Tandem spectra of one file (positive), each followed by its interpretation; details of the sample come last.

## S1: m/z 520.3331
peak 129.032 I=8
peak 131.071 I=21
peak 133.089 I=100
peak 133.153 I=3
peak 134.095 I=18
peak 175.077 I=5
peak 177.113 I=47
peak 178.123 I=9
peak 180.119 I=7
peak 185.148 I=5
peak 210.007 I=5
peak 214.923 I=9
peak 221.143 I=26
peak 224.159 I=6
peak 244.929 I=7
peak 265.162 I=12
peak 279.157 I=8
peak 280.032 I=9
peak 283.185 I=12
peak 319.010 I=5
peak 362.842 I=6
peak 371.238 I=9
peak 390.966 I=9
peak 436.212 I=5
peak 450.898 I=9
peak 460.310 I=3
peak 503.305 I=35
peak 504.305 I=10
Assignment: Ion formula C22H50NO12+; adduct and structure open. Class: Organooxygen compounds. Observed at 3.1 min.
Peak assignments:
- 504.305: C21H46NO12+ (loss of CH4)
- 503.305: C22H47O12+ (loss of NH3)
- 279.157: C16H23O4+
- 178.123: C11H16NO+
- 177.113: C8H17O4+
- 131.071: C6H11O3+

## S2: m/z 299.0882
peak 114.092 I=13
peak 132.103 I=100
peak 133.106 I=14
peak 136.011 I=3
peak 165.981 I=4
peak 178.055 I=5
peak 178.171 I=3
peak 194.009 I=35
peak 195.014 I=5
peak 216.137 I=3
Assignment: Ion C13H19N2O2S2+, likely [M+H]+ of C13H18N2O2S2; structure open. Class: Benzothiazoles. Observed at 3.1 min.
Peak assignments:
- 194.009: C9H8NS2+ (loss of C4H11NO2)
- 132.103: C6H14NO2+ (loss of C7H5NS2)
- 114.092: C6H12NO+ (loss of C7H7NOS2)
Structure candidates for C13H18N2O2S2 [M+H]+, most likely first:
- OCCN(CCO)CCSc1nc2ccccc2s1 (in silico): 0.21
- none of these: 0.79

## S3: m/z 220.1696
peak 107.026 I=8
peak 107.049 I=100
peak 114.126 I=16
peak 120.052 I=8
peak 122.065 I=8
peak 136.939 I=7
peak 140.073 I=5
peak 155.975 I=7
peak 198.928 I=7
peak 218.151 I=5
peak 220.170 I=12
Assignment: Ion formula C14H22NO+; adduct and structure open. Observed at 3.1 min.
Peak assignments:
- 220.170: precursor
- 107.049: C7H7O+ (loss of C7H15N)

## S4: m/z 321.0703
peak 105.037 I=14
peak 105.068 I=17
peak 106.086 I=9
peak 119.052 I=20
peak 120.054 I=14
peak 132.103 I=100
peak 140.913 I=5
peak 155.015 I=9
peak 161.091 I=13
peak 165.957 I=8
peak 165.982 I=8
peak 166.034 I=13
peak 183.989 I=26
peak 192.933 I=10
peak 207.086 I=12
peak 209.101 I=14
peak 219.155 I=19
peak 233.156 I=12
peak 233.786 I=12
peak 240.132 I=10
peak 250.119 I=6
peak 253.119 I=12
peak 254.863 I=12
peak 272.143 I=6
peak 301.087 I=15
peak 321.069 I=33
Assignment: Ion C13H18N2NaO2S2+, likely [M+Na]+ of C13H18N2O2S2; structure open. Class: Benzothiazoles. This ion alone may not settle the call. Observed at 3.1 min.
Peak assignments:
- 321.069: precursor
- 183.989: C7H6NOS2+ (loss of C6H12NNaO)
- 166.034: C5H12NOS2+ (loss of C8H6NNaO)
- 155.015: C7H7O2S+ (loss of C6H11N2NaS)
- 132.103: C6H14NO2+ (loss of C7H4NNaS2)
- 119.052: C5H11OS+
- 106.086: C4H12NO2+
- 105.037: C4H9OS+

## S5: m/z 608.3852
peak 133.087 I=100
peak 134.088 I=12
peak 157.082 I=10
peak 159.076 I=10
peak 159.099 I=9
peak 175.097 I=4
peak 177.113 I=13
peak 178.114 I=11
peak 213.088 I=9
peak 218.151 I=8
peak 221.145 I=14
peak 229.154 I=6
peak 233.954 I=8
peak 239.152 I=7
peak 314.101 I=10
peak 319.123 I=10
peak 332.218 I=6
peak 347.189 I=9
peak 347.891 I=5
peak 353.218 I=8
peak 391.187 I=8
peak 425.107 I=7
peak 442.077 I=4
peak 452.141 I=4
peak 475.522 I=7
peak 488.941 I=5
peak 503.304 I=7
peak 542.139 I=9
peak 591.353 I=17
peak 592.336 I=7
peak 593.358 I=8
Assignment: C26H54O14, seen as [M+NH4]+; assigned to HO-PEG13-OH, OCCOCCOCCOCCOCCOCCOCCOCCOCCOCCOCCOCCOCCO. Class: Organooxygen compounds. Observed at 3.3 min.
Peak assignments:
- 591.353: C26H55O14+ (loss of NH3)
- 503.304: C22H47O12+ (*OCCOCCOCCOCCOCCOCCOCCOCCOCCOCCOCCO)
- 319.123: C10H23O11+
- 177.113: C8H17O4+ (*CCOCCOCCOCCO)
- 175.097: C8H15O4+
- 133.087: C6H13O3+ (*CCOCCOCCO)
Structure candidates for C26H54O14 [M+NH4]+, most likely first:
- HO-PEG13-OH, OCCOCCOCCOCCOCCOCCOCCOCCOCCOCCOCCOCCOCCO: 1.00
- none of these: 0.00

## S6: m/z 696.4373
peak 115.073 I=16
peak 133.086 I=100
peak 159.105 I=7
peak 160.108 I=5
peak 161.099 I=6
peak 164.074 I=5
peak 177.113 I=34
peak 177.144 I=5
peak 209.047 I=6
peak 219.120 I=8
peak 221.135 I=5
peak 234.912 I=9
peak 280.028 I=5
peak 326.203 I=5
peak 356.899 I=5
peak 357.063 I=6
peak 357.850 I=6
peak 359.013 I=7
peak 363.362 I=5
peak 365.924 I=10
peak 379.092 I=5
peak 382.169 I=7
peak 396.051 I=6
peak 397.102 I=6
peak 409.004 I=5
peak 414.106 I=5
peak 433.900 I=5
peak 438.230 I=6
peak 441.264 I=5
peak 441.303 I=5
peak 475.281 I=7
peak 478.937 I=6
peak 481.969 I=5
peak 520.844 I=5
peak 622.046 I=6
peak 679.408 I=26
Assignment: C30H62O16, seen as [M+NH4]+; assigned to HO-PEG15-OH, OCCOCCOCCOCCOCCOCCOCCOCCOCCOCCOCCOCCOCCOCCOCCO. Observed at 3.4 min.
Peak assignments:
- 679.408: C30H63O16+ (loss of NH3)
- 441.303: C21H45O9+
- 414.106: C10H24NO16+
- 382.169: C15H28NO10+
- 363.362: C25H47O+
- 177.113: C8H17O4+ (*CCOCCOCCOCCO)
- 133.086: C6H13O3+ (*CCOCCOCCO)
Structure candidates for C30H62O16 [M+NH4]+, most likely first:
- HO-PEG15-OH, OCCOCCOCCOCCOCCOCCOCCOCCOCCOCCOCCOCCOCCOCCOCCO: 0.95
- none of these: 0.05

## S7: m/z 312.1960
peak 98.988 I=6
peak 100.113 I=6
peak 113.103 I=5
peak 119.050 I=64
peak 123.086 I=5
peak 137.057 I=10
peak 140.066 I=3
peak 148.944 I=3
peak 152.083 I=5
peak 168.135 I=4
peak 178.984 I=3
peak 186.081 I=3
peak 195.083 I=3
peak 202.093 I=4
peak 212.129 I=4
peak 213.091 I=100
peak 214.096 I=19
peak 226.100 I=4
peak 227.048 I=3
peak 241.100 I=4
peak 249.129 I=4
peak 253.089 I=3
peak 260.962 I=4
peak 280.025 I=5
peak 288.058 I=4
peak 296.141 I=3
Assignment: Ion formula C20H26NO2+; adduct and structure open. Observed at 3.6 min.
Peak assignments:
- 213.091: C14H13O2+ (loss of C6H13N)
- 119.050: C8H7O+ (loss of C12H19NO)

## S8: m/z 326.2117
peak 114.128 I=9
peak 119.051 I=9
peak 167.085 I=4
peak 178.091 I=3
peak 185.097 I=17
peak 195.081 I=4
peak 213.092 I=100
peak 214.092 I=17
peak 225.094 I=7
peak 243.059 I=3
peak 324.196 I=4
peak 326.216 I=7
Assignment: Ion formula C21H28NO2+; adduct and structure open. Observed at 3.8 min.
Peak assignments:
- 213.092: C14H13O2+ (loss of C7H15N)
- 185.097: C13H13O+ (loss of C8H15NO)
- 167.085: C13H11+ (loss of C8H17NO2)
- 114.128: C7H16N+

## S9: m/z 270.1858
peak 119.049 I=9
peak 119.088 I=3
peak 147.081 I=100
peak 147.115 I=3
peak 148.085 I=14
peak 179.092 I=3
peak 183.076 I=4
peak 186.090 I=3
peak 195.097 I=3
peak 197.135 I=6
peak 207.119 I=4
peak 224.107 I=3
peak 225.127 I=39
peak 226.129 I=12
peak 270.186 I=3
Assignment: Ion formula C18H24NO+; adduct and structure open. Observed at 4.1 min.
Peak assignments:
- 270.186: precursor
- 225.127: C16H17O+ (loss of C2H7N)
- 147.081: C10H11O+ (loss of C8H13N)
- 119.049: C8H7O+ (loss of C10H17N)

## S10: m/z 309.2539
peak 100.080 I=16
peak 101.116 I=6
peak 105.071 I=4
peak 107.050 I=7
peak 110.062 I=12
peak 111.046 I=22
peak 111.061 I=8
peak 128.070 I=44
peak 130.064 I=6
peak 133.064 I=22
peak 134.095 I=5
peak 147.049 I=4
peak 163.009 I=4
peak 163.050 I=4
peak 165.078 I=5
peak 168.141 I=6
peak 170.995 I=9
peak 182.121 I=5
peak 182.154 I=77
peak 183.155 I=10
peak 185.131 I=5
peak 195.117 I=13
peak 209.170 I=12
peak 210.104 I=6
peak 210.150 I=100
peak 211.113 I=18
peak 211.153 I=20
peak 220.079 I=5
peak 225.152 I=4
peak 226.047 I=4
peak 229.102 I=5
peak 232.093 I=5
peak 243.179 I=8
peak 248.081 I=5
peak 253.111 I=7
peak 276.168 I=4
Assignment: Ion C18H33N2O2+, likely [M+H]+ of C18H32N2O2; structure open. Observed at 4.5 min.
Peak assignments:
- 210.150: C12H20NO2+ (loss of C6H13N)
- 182.154: C11H20NO+ (loss of C7H13NO)
- 134.095: C9H12N+ (loss of C9H21NO2)
- 133.064: C9H9O+ (loss of C9H24N2O)
- 130.064: C9H8N+ (loss of C9H25NO2)
- 128.070: C6H10NO2+ (loss of C12H23N)
- 107.050: C7H7O+
Structure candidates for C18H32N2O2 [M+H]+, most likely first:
- CC=CC(=O)N(CCCC)C(CC)C(=O)NC1CCCCC1: 0.13
- none of these: 0.87

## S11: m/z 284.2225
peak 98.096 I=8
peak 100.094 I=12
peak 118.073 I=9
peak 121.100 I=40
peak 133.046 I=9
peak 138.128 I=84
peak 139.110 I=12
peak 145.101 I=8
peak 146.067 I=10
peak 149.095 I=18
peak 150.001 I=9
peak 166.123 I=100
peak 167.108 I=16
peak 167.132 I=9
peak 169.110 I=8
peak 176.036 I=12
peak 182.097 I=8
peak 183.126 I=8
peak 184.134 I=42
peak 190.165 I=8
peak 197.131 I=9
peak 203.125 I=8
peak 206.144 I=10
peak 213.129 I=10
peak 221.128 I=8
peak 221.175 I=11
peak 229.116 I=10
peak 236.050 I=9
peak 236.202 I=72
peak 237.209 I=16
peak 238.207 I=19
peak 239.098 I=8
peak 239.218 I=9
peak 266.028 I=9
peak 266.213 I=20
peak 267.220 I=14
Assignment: Ion C16H30NO3+, likely [M+H]+ of C16H29NO3; structure open. Observed at 4.7 min.
Peak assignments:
- 266.213: C16H28NO2+ (loss of H2O)
- 236.202: C15H26NO+ (loss of CH4O2)
- 184.134: C10H18NO2+ (loss of C6H12O)
- 166.123: C10H16NO+ (loss of C6H14O2)
- 149.095: C10H13O+ (loss of C6H17NO2)
- 145.101: C11H13+ (loss of C5H17NO3)
- 138.128: C9H16N+ (loss of C7H14O3)
- 121.100: C9H13+ (loss of C7H17NO3)
- 98.096: C6H12N+ (loss of C10H18O3)
Structure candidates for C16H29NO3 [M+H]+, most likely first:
- O=C(O)CCCCCCCCC(=O)NC1CCCCC1 (in silico): 0.18
- none of these: 0.82

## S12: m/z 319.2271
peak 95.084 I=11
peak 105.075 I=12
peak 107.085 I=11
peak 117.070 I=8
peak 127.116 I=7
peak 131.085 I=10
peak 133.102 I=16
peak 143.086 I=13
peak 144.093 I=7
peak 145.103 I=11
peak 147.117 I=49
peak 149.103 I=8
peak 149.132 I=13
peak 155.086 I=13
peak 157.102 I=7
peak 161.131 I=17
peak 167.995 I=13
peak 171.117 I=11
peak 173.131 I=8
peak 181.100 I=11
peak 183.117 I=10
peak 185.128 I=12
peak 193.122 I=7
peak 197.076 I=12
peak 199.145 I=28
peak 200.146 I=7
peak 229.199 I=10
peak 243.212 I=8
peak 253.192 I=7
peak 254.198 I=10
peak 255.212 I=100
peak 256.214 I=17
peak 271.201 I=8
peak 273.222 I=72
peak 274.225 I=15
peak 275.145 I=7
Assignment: Ion formula C20H31O3+; adduct and structure open. Observed at 5.5 min.
Peak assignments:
- 273.222: C19H29O+ (loss of CH2O2)
- 255.212: C19H27+ (loss of CH2O2 + H2O)
- 243.212: C18H27+ (loss of C2H4O3)
- 193.122: C12H17O2+ (loss of C8H14O)
- 173.131: C13H17+ (loss of C7H14O3)
- 171.117: C13H15+ (loss of C7H16O3)
- 161.131: C12H17+ (loss of C8H14O3)
- 157.102: C12H13+ (loss of C8H18O3)
- 155.086: C12H11+ (loss of C8H20O3)
- 149.132: C11H17+ (loss of C9H14O3)
- 147.117: C11H15+ (loss of C9H16O3)
- 143.086: C11H11+ (loss of C9H20O3)
- 133.102: C10H13+ (loss of C10H18O3)
- 131.085: C10H11+ (loss of C10H20O3)
- 117.070: C9H9+
- 107.085: C8H11+
- 95.084: C7H11+

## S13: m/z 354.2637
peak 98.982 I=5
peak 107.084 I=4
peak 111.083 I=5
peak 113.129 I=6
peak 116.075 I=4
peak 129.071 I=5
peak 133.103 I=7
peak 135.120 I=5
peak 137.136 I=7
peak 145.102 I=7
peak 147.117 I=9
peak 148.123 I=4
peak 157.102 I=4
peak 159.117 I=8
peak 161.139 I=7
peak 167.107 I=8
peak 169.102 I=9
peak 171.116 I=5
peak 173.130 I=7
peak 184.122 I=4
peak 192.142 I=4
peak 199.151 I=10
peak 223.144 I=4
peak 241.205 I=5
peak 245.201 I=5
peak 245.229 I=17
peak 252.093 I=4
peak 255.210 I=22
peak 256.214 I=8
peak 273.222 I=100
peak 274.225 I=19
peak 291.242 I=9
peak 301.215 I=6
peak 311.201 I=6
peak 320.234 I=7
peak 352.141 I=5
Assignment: Ion formula C20H36NO4+; adduct and structure open. Observed at 5.5 min.
Peak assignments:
- 301.215: C20H29O2+ (loss of 2 H2O + NH3)
- 273.222: C19H29O+ (loss of CH7NO3)
- 255.210: C19H27+ (loss of CH9NO4)
- 171.116: C13H15+ (loss of C7H21NO4)
- 169.102: C13H13+ (loss of C7H23NO4)
- 167.107: C10H15O2+ (loss of C10H21NO2)
- 159.117: C12H15+ (loss of C8H21NO4)
- 157.102: C12H13+ (loss of C8H23NO4)
- 147.117: C11H15+
- 145.102: C11H13+
- 129.071: C10H9+
- 107.084: C8H11+

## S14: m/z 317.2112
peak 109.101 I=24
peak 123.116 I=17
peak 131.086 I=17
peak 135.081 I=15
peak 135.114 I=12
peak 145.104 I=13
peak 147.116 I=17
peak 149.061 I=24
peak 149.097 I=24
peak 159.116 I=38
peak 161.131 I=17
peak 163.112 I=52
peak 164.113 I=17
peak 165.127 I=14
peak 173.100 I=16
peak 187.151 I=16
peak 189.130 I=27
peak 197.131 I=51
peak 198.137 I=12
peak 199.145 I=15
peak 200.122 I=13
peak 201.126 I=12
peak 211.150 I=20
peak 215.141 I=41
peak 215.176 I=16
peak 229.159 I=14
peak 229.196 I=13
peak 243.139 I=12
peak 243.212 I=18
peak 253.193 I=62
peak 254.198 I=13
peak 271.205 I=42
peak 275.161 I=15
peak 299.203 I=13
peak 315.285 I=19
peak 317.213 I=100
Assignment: Ion formula C20H29O3+; adduct and structure open. Observed at 5.7 min.
Peak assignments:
- 317.213: precursor
- 271.205: C19H27O+ (loss of CH2O2)
- 253.193: C19H25+ (loss of CH2O2 + H2O)
- 243.212: C18H27+ (loss of C2H2O3)
- 243.139: C16H19O2+ (loss of C4H10O)
- 229.196: C17H25+ (loss of C3H4O3)
- 229.159: C16H21O+ (loss of C4H8O2)
- 211.150: C16H19+ (loss of C4H10O3)
- 201.126: C14H17O+ (loss of C6H12O2)
- 197.131: C15H17+ (loss of C5H12O3)
- 165.127: C11H17O+ (loss of C9H12O2)
- 163.112: C11H15O+ (loss of C9H14O2)
- 161.131: C12H17+ (loss of C8H12O3)
- 159.116: C12H15+ (loss of C8H14O3)
- 149.097: C10H13O+ (loss of C10H16O2)
- 149.061: C9H9O2+ (loss of C11H20O)
- 147.116: C11H15+ (loss of C9H14O3)
- 135.081: C9H11O+ (loss of C11H18O2)
- 131.086: C10H11+ (loss of C10H18O3)
- 123.116: C9H15+ (loss of C11H14O3)
- 109.101: C8H13+

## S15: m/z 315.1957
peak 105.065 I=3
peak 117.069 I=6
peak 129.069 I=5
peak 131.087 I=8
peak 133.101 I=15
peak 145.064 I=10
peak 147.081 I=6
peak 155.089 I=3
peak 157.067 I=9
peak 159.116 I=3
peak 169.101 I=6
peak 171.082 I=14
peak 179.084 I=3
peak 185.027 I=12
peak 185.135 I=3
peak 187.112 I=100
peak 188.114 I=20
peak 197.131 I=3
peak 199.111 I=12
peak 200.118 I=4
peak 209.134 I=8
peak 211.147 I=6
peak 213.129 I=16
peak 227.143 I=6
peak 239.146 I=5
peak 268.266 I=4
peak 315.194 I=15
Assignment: Formula C20H26O3, ion [M+H]+. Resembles 1,4a-dimethyl-9-oxo-7-propan-2-yl-3,4,10,10a-tetrahydro-2H-phenanthrene-1-carboxylic acid (CC(C)c1ccc2c(c1)C(=O)CC1C(C)(C(=O)O)CCCC21C) but not peak for peak; possibly an isomer. Compound class: Lipids and lipid-like molecules / Prenol lipids. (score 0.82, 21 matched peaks). Observed at 5.9 min.
Peak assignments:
- 315.194: precursor
- 227.143: C16H19O+ (loss of C4H8O2)
- 213.129: C15H17O+ (loss of C5H10O2)
- 209.134: C16H17+ (loss of C4H10O3)
- 199.111: C14H15O+ (loss of C6H12O2)
- 197.131: C15H17+ (loss of C5H10O3)
- 187.112: C13H15O+ (loss of C7H12O2)
- 171.082: C12H11O+ (loss of C8H16O2)
- 159.116: C12H15+ (loss of C8H12O3)
- 147.081: C10H11O+ (loss of C10H16O2)
- 145.064: C10H9O+ (loss of C10H18O2)
- 133.101: C10H13+ (loss of C10H14O3)
- 129.069: C10H9+ (loss of C10H18O3)
- 117.069: C9H9+ (loss of C11H18O3)

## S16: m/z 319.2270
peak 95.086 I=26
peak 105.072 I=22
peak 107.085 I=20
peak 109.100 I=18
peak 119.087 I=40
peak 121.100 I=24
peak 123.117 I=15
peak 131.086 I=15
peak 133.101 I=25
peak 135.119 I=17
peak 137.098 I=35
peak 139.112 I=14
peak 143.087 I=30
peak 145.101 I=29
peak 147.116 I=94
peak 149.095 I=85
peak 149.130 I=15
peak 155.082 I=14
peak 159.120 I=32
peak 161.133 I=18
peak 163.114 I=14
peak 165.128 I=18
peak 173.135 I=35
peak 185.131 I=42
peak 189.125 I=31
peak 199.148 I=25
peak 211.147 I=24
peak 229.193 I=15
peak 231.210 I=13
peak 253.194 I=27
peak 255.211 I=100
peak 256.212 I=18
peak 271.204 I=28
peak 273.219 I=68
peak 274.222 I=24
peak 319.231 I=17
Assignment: Ion C20H31O3+, likely [M+H]+ of C20H30O3; structure open. Observed at 5.9 min.
Peak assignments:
- 273.219: C19H29O+ (loss of CH2O2)
- 271.204: C19H27O+ (loss of CH4O2)
- 255.211: C19H27+ (loss of CH2O2 + H2O)
- 253.194: C19H25+ (loss of CH6O3)
- 231.210: C17H27+ (loss of C3H4O3)
- 229.193: C17H25+ (loss of C3H6O3)
- 199.148: C15H19+ (loss of C5H12O3)
- 185.131: C14H17+ (loss of C6H14O3)
- 165.128: C11H17O+ (loss of C9H14O2)
- 161.133: C12H17+ (loss of C8H14O3)
- 149.095: C10H13O+ (loss of C10H18O2)
- 147.116: C11H15+ (loss of C9H16O3)
- 145.101: C11H13+ (loss of C9H18O3)
- 139.112: C9H15O+ (loss of C11H16O2)
- 133.101: C10H13+ (loss of C10H18O3)
- 131.086: C10H11+ (loss of C10H20O3)
- 123.117: C9H15+ (loss of C11H16O3)
- 121.100: C9H13+ (loss of C11H18O3)
- 119.087: C9H11+
- 107.085: C8H11+
- 95.086: C7H11+
Structure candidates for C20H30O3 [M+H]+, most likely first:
- Isosteviol, CC12CCC3C(CCC4C(C)(C(=O)O)CCCC34C)(CC1=O)C2: 0.39
- Steviol, C=C1CC23CCC4C(C)(C(=O)O)CCCC4(C)C2CCC1(O)C3: 0.21
- CC12CCC3C(CCC4C(C)(C(=O)O)CCCC43C)(C1)C(=O)C2: 0.09
- C=CC1(C)C=C2CCC3C(C)(C(=O)O)CCCC3(C)C2CC1O: 0.04
- none of these: 0.27

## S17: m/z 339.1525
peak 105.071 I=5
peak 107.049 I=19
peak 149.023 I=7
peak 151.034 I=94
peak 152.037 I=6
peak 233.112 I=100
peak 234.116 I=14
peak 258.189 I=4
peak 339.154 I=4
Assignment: Ion C20H23N2OS+, likely [M+H]+ of C20H22N2OS; structure open. Observed at 6.8 min.
Peak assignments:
- 339.154: precursor
- 233.112: C13H17N2S+ (loss of C7H6O)
- 151.034: C7H7N2S+ (loss of C13H16O)
- 107.049: C7H7O+
- 105.071: C8H9+

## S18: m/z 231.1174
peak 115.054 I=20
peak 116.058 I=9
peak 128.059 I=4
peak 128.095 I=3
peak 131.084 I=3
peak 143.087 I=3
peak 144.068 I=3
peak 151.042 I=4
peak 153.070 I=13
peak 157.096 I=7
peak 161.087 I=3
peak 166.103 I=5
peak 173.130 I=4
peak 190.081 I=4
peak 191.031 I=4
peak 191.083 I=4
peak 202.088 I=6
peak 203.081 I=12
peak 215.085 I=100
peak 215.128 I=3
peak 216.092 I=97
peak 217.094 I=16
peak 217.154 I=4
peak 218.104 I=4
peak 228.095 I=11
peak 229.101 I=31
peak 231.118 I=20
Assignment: Ion formula C18H15+; adduct and structure open. Observed at 6.8 min.
Peak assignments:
- 231.118: precursor
- 215.085: C17H11+ (loss of CH4)
- 153.070: C12H9+ (loss of C6H6)
- 115.054: C9H7+ (loss of C9H8)

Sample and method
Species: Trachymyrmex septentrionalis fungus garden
MS platform: maXis
Extract: dichloromethane-methanol 2:1
Latitude and longitude as deposited: 35.88 N, 78.76 W
Method: reverse phase C18, ESI positive, maXis Q-TOF
Material: fungus garden
Project: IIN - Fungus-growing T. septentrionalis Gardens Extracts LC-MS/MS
